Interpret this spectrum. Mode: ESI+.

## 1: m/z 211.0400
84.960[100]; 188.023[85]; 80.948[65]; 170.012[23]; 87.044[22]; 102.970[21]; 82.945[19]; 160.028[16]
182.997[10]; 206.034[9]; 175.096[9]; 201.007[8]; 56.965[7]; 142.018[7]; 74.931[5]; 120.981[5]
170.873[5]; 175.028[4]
No confident match or formula. RT 23 s.

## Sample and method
Source given for the study: environmental samples
Mass spectrometer: Q Exactive
Preparation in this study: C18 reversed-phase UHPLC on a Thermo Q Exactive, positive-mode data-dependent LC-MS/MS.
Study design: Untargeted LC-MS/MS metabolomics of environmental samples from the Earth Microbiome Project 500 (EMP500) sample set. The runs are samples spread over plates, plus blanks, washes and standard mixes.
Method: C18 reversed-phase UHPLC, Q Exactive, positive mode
Data set: EMP 500 Metabolomics
